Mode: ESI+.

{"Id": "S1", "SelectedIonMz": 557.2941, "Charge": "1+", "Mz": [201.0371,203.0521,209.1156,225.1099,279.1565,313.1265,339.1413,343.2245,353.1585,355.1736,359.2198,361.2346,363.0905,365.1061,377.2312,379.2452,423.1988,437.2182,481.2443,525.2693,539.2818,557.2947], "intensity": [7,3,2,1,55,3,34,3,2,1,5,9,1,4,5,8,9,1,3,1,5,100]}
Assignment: Likely formula C26H46O11 ([M+Na]+, ion C26H46NaO11+). Observed at 4.4 min.
Annotated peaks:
557.2947 = C26H46NaO11+ (precursor)
539.2818 = C26H44NaO10+ (loss of H2O)
423.1988 = C20H32NaO8+
379.2452 = C20H36NaO5+
377.2312 = C20H34NaO5+
365.1061 = C12H22NaO11+
361.2346 = C20H34NaO4+
359.2198 = C20H32NaO4+
343.2245 = C20H32NaO3+
339.1413 = C15H24NaO7+
313.1265 = C13H22NaO7+
279.1565 = C14H24NaO4+
209.1156 = C10H18NaO3+
203.0521 = C6H12NaO6+
201.0371 = C6H10NaO6+

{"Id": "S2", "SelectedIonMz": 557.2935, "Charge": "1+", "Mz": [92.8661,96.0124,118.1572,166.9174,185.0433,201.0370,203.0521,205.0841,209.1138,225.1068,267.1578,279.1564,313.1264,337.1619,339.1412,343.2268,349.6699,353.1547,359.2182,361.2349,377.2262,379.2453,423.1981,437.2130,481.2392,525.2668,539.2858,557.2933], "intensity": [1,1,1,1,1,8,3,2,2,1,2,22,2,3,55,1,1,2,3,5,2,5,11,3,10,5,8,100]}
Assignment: Likely formula C26H46O11 ([M+Na]+, ion C26H46NaO11+). Observed at 4.5 min.
Annotated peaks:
557.2933 = C26H46NaO11+ (precursor)
539.2858 = C26H44NaO10+ (loss of H2O)
525.2668 = C25H42NaO10+ (loss of CH4O)
481.2392 = C23H38NaO9+ (loss of C3H8O2)
437.2130 = C21H34NaO8+
423.1981 = C20H32NaO8+
379.2453 = C20H36NaO5+
361.2349 = C20H34NaO4+
359.2182 = C20H32NaO4+
339.1412 = C15H24NaO7+
337.1619 = C16H26NaO6+
279.1564 = C14H24NaO4+
203.0521 = C6H12NaO6+
201.0370 = C6H10NaO6+

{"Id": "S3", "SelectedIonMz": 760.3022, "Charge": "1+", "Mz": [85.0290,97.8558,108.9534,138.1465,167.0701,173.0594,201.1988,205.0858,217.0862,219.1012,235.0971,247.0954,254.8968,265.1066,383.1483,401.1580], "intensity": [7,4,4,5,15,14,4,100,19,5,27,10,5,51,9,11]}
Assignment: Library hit: Eleutheroside E; C34H46O18; [M+NH4]+; COc1cc(C2OCC3C(c4cc(OC)c(OC5OC(CO)C(O)C(O)C5O)c(OC)c4)OCC23)cc(OC)c1OC1OC(CO)C(O)C(O)C1O. Isomers are not excluded. Compound class: Lignans, neolignans and related compounds > Lignan glycosides. Observed at 4.0 min.
Annotated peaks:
401.1580 = C22H25O7+
383.1483 = C22H23O6+
265.1066 = C14H17O5+
235.0971 = C13H15O4+
219.1012 = C13H15O3+
217.0862 = C13H13O3+
205.0858 = C12H13O3+
173.0594 = C11H9O2+
167.0701 = C9H11O3+

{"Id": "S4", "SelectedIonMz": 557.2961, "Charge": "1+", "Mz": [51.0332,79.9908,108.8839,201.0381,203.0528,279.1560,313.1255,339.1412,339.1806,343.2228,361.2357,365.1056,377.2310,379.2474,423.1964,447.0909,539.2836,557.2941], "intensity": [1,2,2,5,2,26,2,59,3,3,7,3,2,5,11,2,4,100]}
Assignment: Likely formula C26H46O11 ([M+Na]+, ion C26H46NaO11+). Observed at 4.4 min.
Annotated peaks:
557.2941 = C26H46NaO11+ (precursor)
539.2836 = C26H44NaO10+ (loss of H2O)
365.1056 = C12H22NaO11+
361.2357 = C20H34NaO4+
339.1806 = C18H27O6+
339.1412 = C15H24NaO7+
313.1255 = C13H22NaO7+
279.1560 = C14H24NaO4+
201.0381 = C6H10NaO6+

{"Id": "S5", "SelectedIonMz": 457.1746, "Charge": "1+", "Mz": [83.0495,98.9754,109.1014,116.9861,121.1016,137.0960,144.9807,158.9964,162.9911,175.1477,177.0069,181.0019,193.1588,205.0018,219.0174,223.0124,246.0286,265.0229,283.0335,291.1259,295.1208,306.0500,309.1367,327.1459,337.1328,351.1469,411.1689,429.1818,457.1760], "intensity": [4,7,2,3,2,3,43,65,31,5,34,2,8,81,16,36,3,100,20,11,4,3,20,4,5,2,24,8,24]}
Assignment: No confident match or formula. Observed at 4.4 min.

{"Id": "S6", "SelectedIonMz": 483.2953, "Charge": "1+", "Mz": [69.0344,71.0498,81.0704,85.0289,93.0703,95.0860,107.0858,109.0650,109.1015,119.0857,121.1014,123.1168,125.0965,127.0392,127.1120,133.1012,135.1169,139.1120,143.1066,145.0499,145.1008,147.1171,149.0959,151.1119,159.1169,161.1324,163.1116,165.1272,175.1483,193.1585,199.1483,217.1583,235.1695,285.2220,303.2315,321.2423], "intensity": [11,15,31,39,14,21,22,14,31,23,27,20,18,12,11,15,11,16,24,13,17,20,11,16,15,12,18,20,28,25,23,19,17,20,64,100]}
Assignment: Composition C26H43O8+; not identified further. Observed at 4.4 min.
Annotated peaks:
321.2423 = C20H33O3+
303.2315 = C20H31O2+
285.2220 = C20H29O+
235.1695 = C15H23O2+
217.1583 = C15H21O+
199.1483 = C15H19+
193.1585 = C13H21O+
175.1483 = C13H19+
165.1272 = C11H17O+
163.1116 = C11H15O+
161.1324 = C12H17+
159.1169 = C12H15+
151.1119 = C10H15O+
149.0959 = C10H13O+
147.1171 = C11H15+
145.1008 = C11H13+
145.0499 = C6H9O4+
143.1066 = C8H15O2+
139.1120 = C9H15O+
135.1169 = C10H15+
133.1012 = C10H13+
127.1120 = C8H15O+
127.0392 = C6H7O3+
125.0965 = C8H13O+
123.1168 = C9H15+
121.1014 = C9H13+
119.0857 = C9H11+
109.1015 = C8H13+
109.0650 = C7H9O+
107.0858 = C8H11+
95.0860 = C7H11+
93.0703 = C7H9+
85.0289 = C4H5O2+
81.0704 = C6H9+
71.0498 = C4H7O+
69.0344 = C4H5O+

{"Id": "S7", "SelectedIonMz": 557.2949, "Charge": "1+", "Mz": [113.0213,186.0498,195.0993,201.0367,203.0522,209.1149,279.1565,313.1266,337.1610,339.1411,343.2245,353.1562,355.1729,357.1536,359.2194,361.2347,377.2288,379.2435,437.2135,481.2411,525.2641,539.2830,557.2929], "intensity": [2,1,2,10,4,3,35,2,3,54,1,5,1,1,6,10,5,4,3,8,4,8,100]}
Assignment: Likely formula C26H46O11 ([M+Na]+, ion C26H46NaO11+). Observed at 4.5 min.
Annotated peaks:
557.2929 = C26H46NaO11+ (precursor)
539.2830 = C26H44NaO10+ (loss of H2O)
481.2411 = C23H38NaO9+ (loss of C3H8O2)
437.2135 = C21H34NaO8+
377.2288 = C20H34NaO5+
361.2347 = C20H34NaO4+
359.2194 = C20H32NaO4+
353.1562 = C16H26NaO7+
339.1411 = C15H24NaO7+
337.1610 = C16H26NaO6+
279.1565 = C14H24NaO4+
209.1149 = C10H18NaO3+
203.0522 = C6H12NaO6+
201.0367 = C6H10NaO6+
195.0993 = C9H16NaO3+

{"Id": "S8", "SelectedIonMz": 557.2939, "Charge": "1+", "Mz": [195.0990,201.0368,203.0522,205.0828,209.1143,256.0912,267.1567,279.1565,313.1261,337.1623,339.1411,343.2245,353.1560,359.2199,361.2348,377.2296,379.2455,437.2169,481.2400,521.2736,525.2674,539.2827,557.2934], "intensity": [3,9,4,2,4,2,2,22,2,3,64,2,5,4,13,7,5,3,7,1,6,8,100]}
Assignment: Likely formula C26H46O11 ([M+Na]+, ion C26H46NaO11+). Observed at 4.5 min.
Annotated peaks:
557.2934 = C26H46NaO11+ (precursor)
539.2827 = C26H44NaO10+ (loss of H2O)
525.2674 = C25H42NaO10+ (loss of CH4O)
481.2400 = C23H38NaO9+ (loss of C3H8O2)
379.2455 = C20H36NaO5+
377.2296 = C20H34NaO5+
361.2348 = C20H34NaO4+
359.2199 = C20H32NaO4+
353.1560 = C16H26NaO7+
339.1411 = C15H24NaO7+
337.1623 = C16H26NaO6+
279.1565 = C14H24NaO4+
209.1143 = C10H18NaO3+
203.0522 = C6H12NaO6+
201.0368 = C6H10NaO6+
195.0990 = C9H16NaO3+

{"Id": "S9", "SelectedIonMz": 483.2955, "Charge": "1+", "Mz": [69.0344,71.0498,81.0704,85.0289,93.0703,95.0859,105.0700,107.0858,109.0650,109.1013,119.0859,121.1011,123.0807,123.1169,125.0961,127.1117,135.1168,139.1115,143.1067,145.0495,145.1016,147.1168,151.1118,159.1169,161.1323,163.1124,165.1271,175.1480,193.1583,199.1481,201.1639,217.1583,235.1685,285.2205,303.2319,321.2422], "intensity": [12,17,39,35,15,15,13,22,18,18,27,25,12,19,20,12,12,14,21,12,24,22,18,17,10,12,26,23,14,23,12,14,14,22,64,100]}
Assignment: Composition C26H43O8+; not identified further. Observed at 4.3 min.
Annotated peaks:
321.2422 = C20H33O3+
303.2319 = C20H31O2+
285.2205 = C20H29O+
235.1685 = C15H23O2+
217.1583 = C15H21O+
201.1639 = C15H21+
199.1481 = C15H19+
193.1583 = C13H21O+
175.1480 = C13H19+
165.1271 = C11H17O+
163.1124 = C11H15O+
161.1323 = C12H17+
159.1169 = C12H15+
151.1118 = C10H15O+
147.1168 = C11H15+
145.1016 = C11H13+
145.0495 = C6H9O4+
143.1067 = C8H15O2+
139.1115 = C9H15O+
135.1168 = C10H15+
127.1117 = C8H15O+
125.0961 = C8H13O+
123.1169 = C9H15+
123.0807 = C8H11O+
121.1011 = C9H13+
119.0859 = C9H11+
109.1013 = C8H13+
109.0650 = C7H9O+
107.0858 = C8H11+
105.0700 = C8H9+
95.0859 = C7H11+
93.0703 = C7H9+
85.0289 = C4H5O2+
81.0704 = C6H9+
71.0498 = C4H7O+
69.0344 = C4H5O+

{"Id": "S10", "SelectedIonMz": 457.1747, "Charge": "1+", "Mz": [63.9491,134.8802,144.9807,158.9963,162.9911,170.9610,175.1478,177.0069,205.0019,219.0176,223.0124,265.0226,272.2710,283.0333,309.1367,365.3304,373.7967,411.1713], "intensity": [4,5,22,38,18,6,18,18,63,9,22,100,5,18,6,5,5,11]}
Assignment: No confident match or formula. Observed at 4.5 min.

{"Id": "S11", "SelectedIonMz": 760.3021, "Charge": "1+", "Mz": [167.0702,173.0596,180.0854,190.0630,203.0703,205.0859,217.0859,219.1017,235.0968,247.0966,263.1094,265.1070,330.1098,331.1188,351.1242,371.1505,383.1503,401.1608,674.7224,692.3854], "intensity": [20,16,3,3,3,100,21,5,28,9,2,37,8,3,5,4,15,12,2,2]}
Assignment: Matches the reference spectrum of Eleutheroside E. Formula C34H46O18, ion [M+NH4]+, structure COc1cc(C2OCC3C(c4cc(OC)c(OC5OC(CO)C(O)C(O)C5O)c(OC)c4)OCC23)cc(OC)c1OC1OC(CO)C(O)C(O)C1O. A positional isomer or stereoisomer could give the same spectrum. Class: Lignans, neolignans and related compounds > Lignan glycosides. Observed at 4.0 min.
Annotated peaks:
401.1608 = C22H25O7+
383.1503 = C22H23O6+
371.1505 = C21H23O6+
351.1242 = C21H19O5+
331.1188 = C18H19O6+
265.1070 = C14H17O5+
247.0966 = C14H15O4+
235.0968 = C13H15O4+
219.1017 = C13H15O3+
217.0859 = C13H13O3+
205.0859 = C12H13O3+
203.0703 = C12H11O3+
173.0596 = C11H9O2+
167.0702 = C9H11O3+

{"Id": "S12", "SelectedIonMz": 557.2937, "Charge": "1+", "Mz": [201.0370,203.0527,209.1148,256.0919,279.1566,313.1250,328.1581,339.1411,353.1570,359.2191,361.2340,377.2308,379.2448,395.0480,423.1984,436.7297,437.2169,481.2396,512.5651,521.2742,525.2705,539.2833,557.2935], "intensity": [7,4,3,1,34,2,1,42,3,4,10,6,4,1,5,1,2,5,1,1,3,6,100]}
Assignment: Likely formula C26H46O11 ([M+Na]+, ion C26H46NaO11+). Observed at 4.5 min.
Annotated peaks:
557.2935 = C26H46NaO11+ (precursor)
539.2833 = C26H44NaO10+ (loss of H2O)
481.2396 = C23H38NaO9+ (loss of C3H8O2)
423.1984 = C20H32NaO8+
379.2448 = C20H36NaO5+
377.2308 = C20H34NaO5+
361.2340 = C20H34NaO4+
359.2191 = C20H32NaO4+
353.1570 = C16H26NaO7+
339.1411 = C15H24NaO7+
313.1250 = C13H22NaO7+
279.1566 = C14H24NaO4+
209.1148 = C10H18NaO3+
203.0527 = C6H12NaO6+
201.0370 = C6H10NaO6+

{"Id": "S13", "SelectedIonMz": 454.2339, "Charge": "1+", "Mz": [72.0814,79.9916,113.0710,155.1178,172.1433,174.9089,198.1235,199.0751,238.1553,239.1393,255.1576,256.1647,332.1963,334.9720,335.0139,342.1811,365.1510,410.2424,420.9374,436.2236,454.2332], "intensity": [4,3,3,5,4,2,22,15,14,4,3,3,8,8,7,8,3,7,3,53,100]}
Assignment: Likely formula C25H31N3O5 ([M+H]+, ion C25H32N3O5+). Observed at 3.6 min.
Annotated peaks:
454.2332 = C25H32N3O5+ (precursor)
436.2236 = C25H30N3O4+ (loss of H2O)
410.2424 = C24H32N3O3+ (loss of CO2)
365.1510 = C21H21N2O4+ (loss of C4H11NO)
342.1811 = C19H24N3O3+
332.1963 = C18H26N3O3+
256.1647 = C12H22N3O3+
239.1393 = C12H19N2O3+
238.1553 = C12H20N3O2+
199.0751 = C13H11O2+
198.1235 = C9H16N3O2+
155.1178 = C8H15N2O+
113.0710 = C5H9N2O+
72.0814 = C4H10N+

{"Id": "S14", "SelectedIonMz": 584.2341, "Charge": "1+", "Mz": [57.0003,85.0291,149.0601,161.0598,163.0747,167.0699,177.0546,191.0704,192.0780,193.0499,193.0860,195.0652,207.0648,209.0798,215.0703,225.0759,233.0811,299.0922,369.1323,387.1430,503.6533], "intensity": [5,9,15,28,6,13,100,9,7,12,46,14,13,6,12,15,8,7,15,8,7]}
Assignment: Likely formula C27H34O13 ([M+NH4]+, ion C27H38NO13+). Class: Benzodioxanes. Observed at 4.5 min.
Structure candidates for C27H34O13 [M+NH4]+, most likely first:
COc1cc(C=CCO)cc2c1OC(CO)C(c1cc(OC)c(OC3OC(CO)C(O)C(O)C3O)c(OC)c1)O2 (in silico) (0.15)
something else (0.85)
Annotated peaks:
387.1430 = C21H23O7+
299.0922 = C17H15O5+
233.0811 = C13H13O4+
225.0759 = C11H13O5+
215.0703 = C13H11O3+
207.0648 = C11H11O4+
195.0652 = C10H11O4+
193.0860 = C11H13O3+
193.0499 = C10H9O4+
191.0704 = C11H11O3+
177.0546 = C10H9O3+
167.0699 = C9H11O3+
163.0747 = C10H11O2+
161.0598 = C10H9O2+
149.0601 = C9H9O2+
85.0291 = C4H5O2+

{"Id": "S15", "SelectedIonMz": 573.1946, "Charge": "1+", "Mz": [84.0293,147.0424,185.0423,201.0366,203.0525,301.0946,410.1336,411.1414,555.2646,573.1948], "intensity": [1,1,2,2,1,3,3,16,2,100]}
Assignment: Likely formula C27H34O12 ([M+Na]+, ion C27H34NaO12+). Observed at 4.4 min.
Structure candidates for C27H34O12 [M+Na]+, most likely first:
Tracheloside, COc1ccc(CC2COC(=O)C2(O)Cc2ccc(OC3OC(CO)C(O)C(O)C3O)c(OC)c2)cc1OC (0.12)
Eucommin A, COc1cc(C2OCC3C(c4cc(OC)c(OC5OC(CO)C(O)C(O)C5O)c(OC)c4)OCC23)ccc1O (0.05)
something else (0.83)
Annotated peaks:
573.1948 = C27H34NaO12+ (precursor)
411.1414 = C21H24NaO7+
410.1336 = C21H23NaO7+•
203.0525 = C6H12NaO6+
201.0366 = C6H10NaO6+
185.0423 = C6H10NaO5+
147.0424 = C7H8NaO2+

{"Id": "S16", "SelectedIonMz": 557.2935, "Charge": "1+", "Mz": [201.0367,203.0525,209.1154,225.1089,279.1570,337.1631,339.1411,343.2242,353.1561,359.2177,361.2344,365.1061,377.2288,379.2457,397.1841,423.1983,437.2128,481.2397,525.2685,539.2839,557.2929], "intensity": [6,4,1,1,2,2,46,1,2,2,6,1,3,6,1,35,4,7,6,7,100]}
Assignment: Likely formula C26H46O11 ([M+Na]+, ion C26H46NaO11+). Observed at 4.4 min.
Annotated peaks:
557.2929 = C26H46NaO11+ (precursor)
539.2839 = C26H44NaO10+ (loss of H2O)
525.2685 = C25H42NaO10+ (loss of CH4O)
481.2397 = C23H38NaO9+ (loss of C3H8O2)
437.2128 = C21H34NaO8+
423.1983 = C20H32NaO8+
379.2457 = C20H36NaO5+
377.2288 = C20H34NaO5+
361.2344 = C20H34NaO4+
353.1561 = C16H26NaO7+
339.1411 = C15H24NaO7+
337.1631 = C16H26NaO6+
279.1570 = C14H24NaO4+
203.0525 = C6H12NaO6+
201.0367 = C6H10NaO6+

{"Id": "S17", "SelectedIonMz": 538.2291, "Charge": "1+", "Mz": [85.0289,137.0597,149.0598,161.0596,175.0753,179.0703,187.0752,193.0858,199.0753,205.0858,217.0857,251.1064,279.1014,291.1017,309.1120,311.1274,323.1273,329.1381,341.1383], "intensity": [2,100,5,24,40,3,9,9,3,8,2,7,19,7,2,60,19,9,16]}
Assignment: C26H32O11, seen as [M+NH4]+. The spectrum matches Dehydrodiconiferyl alcohol 4-O-beta-D-glucopyranoside, O(c1ccc(C2Oc3c(OC)cc(C=CCO)cc3C2CO)cc1OC)C1OC(CO)C(O)C(O)C1O (MSI level 2). Isomers are not excluded. Class: Phenylpropanoids and polyketides / 2-arylbenzofuran flavonoids. Observed at 4.4 min.
Annotated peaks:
341.1383 = C20H21O5+
329.1381 = C19H21O5+
311.1274 = C19H19O4+
291.1017 = C19H15O3+
279.1014 = C18H15O3+
251.1064 = C17H15O2+
217.0857 = C13H13O3+
205.0858 = C12H13O3+
199.0753 = C13H11O2+
193.0858 = C11H13O3+
187.0752 = C12H11O2+
175.0753 = C11H11O2+
161.0596 = C10H9O2+
149.0598 = C9H9O2+
137.0597 = C8H9O2+
85.0289 = C4H5O2+

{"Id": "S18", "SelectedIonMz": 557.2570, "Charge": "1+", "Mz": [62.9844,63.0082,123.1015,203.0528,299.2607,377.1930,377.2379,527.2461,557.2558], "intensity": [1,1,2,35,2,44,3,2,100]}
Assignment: Composition C25H42NaO12+; not identified further. Observed at 3.8 min.
Annotated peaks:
557.2558 = C25H42NaO12+ (precursor)
527.2461 = C24H40NaO11+ (loss of CH2O)
377.1930 = C19H30NaO6+
203.0528 = C6H12NaO6+

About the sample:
Species: Symphytum officinale
Acquired on: Orbitrap Fusion
Setting: botanical garden, adult live plants
Material: leaf
Project: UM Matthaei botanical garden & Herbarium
